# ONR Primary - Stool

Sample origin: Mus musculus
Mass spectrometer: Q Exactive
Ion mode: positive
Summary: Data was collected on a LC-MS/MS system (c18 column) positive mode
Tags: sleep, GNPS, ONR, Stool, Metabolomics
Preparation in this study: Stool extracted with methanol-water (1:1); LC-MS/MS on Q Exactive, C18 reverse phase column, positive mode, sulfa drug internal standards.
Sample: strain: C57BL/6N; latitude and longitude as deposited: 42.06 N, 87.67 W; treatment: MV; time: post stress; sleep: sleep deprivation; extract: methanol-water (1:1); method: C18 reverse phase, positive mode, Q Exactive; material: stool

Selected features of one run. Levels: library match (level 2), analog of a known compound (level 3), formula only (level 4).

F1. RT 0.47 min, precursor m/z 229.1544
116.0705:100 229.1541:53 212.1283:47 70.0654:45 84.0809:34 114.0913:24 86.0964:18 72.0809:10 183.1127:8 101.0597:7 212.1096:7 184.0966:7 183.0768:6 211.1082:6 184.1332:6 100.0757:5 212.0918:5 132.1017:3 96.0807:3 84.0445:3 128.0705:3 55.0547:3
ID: Likely formula C11H20N2O3 ([M+H]+, ion C11H21N2O3+). (p = 0.98).
Candidates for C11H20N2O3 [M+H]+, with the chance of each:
  0.19 1-(6-aminohexanoyl)pyrrolidine-2-carboxylic acid, NCCCCCC(=O)N1CCCC1C(=O)O (in silico)
  0.81 something else
Peak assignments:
  70.0654 C4H8N+
  72.0809 C4H10N+
  84.0809 C5H10N+
  86.0964 C5H12N+
  100.0757 C5H10NO+
  101.0597 C5H9O2+
  114.0913 C6H12NO+
  116.0705 C5H10NO2+
  183.1127 C9H15N2O2+ (loss of C2H6O)
  184.0966 C9H14NO3+ (loss of C2H7N)
  184.1332 C10H18NO2+ (loss of CH3NO)
  212.1283 C11H18NO3+ (loss of NH3)
  229.1541 C11H21N2O3+ precursor

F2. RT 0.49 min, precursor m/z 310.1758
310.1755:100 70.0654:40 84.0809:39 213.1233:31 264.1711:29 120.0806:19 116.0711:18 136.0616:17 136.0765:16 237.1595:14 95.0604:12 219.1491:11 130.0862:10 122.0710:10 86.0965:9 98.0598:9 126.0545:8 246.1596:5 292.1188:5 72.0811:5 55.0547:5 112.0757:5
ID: Likely formula C15H23N3O4 ([M+H]+, ion C15H24N3O4+). (p = 0.81).
Candidates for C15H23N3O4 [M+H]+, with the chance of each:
  0.48 Pro-Pro-Pro, O=C(O)C1CCCN1C(=O)C1CCCN1C(=O)C1CCCN1
  0.52 something else
Peak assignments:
  55.0547 C4H7+
  70.0654 C4H8N+
  72.0811 C4H10N+
  84.0809 C5H10N+
  86.0965 C5H12N+
  95.0604 C5H7N2+
  98.0598 C5H8NO+
  112.0757 C6H10NO+
  116.0711 C5H10NO2+
  120.0806 C8H10N+
  122.0710 C6H8N3+
  126.0545 C6H8NO2+
  130.0862 C6H12NO2+
  136.0765 C8H10NO+
  213.1233 C10H17N2O3+ (loss of C5H7NO)
  219.1491 C13H19N2O+ (loss of C2H5NO3)
  237.1595 C13H21N2O2+ (loss of C2H3NO2)
  246.1596 C14H20N3O+ (loss of CH2O2 + H2O)
  264.1711 C14H22N3O2+ (loss of CH2O2)
  310.1755 C15H24N3O4+ precursor

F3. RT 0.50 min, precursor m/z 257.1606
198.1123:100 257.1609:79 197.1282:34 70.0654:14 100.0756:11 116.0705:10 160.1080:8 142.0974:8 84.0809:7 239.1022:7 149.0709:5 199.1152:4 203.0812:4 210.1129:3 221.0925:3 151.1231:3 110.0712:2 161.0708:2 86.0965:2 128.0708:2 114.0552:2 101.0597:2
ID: Likely formula C11H20N4O3 ([M+H]+, ion C11H21N4O3+). (p = 0.97).
Candidates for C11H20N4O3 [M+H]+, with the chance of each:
  0.20 N=C(N)NCCCCC(=O)N1CCCC1C(=O)O (in silico)
  0.80 something else
Peak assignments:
  70.0654 C4H8N+
  84.0809 C5H10N+
  100.0756 C5H10NO+
  116.0705 C5H10NO2+
  142.0974 C6H12N3O+
  149.0709 C8H9N2O+
  160.1080 C6H14N3O2+ (loss of C5H7NO)
  197.1282 C10H17N2O2+ (loss of CH4N2O)
  198.1123 C10H16NO3+ (loss of CH5N3)
  257.1609 C11H21N4O3+ precursor

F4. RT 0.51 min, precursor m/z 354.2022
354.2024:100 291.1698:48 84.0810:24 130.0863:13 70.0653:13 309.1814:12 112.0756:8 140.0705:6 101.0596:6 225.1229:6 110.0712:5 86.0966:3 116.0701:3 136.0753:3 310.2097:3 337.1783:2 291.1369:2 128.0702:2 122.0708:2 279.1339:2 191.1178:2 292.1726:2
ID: Formula only (level 4): C17H27N3O5, [M+H]+.
Peak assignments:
  70.0653 C4H8N+
  84.0810 C5H10N+
  86.0966 C5H12N+
  101.0596 C5H9O2+
  110.0712 C5H8N3+
  112.0756 C6H10NO+
  116.0701 C5H10NO2+
  122.0708 C6H8N3+
  128.0702 C6H10NO2+
  130.0863 C6H12NO2+
  136.0753 C8H10NO+
  140.0705 C7H10NO2+
  191.1178 C11H15N2O+
  225.1229 C11H17N2O3+
  279.1339 C14H19N2O4+ (loss of C3H9NO)
  291.1698 C16H23N2O3+ (loss of CH5NO2)
  309.1814 C16H25N2O4+ (loss of CH3NO)
  354.2024 C17H28N3O5+ precursor

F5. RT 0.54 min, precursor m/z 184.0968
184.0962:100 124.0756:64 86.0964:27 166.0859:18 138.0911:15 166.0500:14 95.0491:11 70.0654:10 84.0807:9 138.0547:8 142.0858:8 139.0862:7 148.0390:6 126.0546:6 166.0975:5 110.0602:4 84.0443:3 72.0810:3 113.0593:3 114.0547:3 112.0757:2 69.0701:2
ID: Composition C9H14NO3+; not identified further. (p = 1.00).
Candidates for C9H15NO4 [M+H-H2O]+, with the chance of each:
  0.12 CC(=CC(=O)NCCC(=O)O)CCO (in silico)
  0.88 something else
Peak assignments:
  70.0654 C4H8N+
  72.0810 C4H10N+
  84.0443 C4H6NO+
  84.0807 C5H10N+
  86.0964 C5H12N+ (loss of C4H2O3)
  95.0491 C6H7O+ (loss of C3H7NO2)
  110.0602 C6H8NO+ (loss of C3H6O2)
  113.0593 C6H9O2+ (loss of C3H5NO)
  114.0547 C5H8NO2+ (loss of C4H6O)
  124.0756 C7H10NO+ (loss of C2H4O2)
  126.0546 C6H8NO2+ (loss of C3H6O)
  138.0547 C7H8NO2+ (loss of C2H6O)
  138.0911 C8H12NO+ (loss of CH2O2)
  142.0858 C7H12NO2+ (loss of C2H2O)
  166.0859 C9H12NO2+ (loss of H2O)
  184.0962 C9H14NO3+ precursor

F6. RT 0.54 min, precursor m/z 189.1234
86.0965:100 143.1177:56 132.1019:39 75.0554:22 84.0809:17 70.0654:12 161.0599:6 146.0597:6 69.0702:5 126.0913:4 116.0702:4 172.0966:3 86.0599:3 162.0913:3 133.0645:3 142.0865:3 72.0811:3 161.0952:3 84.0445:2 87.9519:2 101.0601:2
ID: Level 2: Gly-Ile | C8H16N2O3 | [M+H]+ | CCC(C)C(NC(=O)CN)C(=O)O Isomers are not excluded.
Peak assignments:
  69.0702 C5H9+
  75.0554 C2H7N2O+
  86.0965 C5H12N+
  132.1019 C6H14NO2+ (loss of C2H3NO)
  143.1177 C7H15N2O+ (loss of CH2O2)

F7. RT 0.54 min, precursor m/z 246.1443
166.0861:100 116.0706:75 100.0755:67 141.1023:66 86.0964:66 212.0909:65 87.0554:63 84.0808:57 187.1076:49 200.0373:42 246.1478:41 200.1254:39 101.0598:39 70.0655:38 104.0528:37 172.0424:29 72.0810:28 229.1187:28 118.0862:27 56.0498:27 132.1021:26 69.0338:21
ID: Likely formula C10H19N3O4 ([M+H]+, ion C10H20N3O4+). (p = 0.99).
Peak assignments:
  56.0498 C3H6N+
  69.0338 C4H5O+
  70.0655 C4H8N+
  72.0810 C4H10N+
  84.0808 C5H10N+
  86.0964 C5H12N+
  87.0554 C3H7N2O+
  100.0755 C5H10NO+
  101.0598 C5H9O2+
  116.0706 C5H10NO2+
  118.0862 C5H12NO2+
  132.1021 C6H14NO2+
  141.1023 C7H13N2O+
  166.0861 C9H12NO2+ (loss of CH8N2O2)
  187.1076 C8H15N2O3+ (loss of C2H5NO)
  229.1187 C10H17N2O4+ (loss of NH3)

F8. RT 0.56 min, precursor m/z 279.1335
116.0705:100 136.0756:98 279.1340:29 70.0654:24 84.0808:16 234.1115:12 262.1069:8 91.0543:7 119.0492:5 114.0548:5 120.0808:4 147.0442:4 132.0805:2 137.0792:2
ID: Neutral formula C14H18N2O4 ([M+H]+); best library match tyrosyl-proline, SMILES Oc1ccc(CC(N)C(=O)N2CCCC2C(=O)O)cc1.
Peak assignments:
  70.0654 C4H8N+ pyrrolinium (proline/pyrrolidine immonium)
  84.0808 C5H10N+
  91.0543 C7H7+ benzyl/tropylium
  114.0548 C5H8NO2+
  116.0705 C5H10NO2+
  119.0492 C8H7O+
  120.0808 C8H10N+ phenylalanine immonium
  132.0805 C9H10N+
  136.0756 C8H10NO+ tyrosine immonium
  147.0442 C9H7O2+
  234.1115 C13H16NO3+ (loss of CH3NO)
  262.1069 C14H16NO4+ (loss of NH3)
  279.1340 C14H19N2O4+ precursor
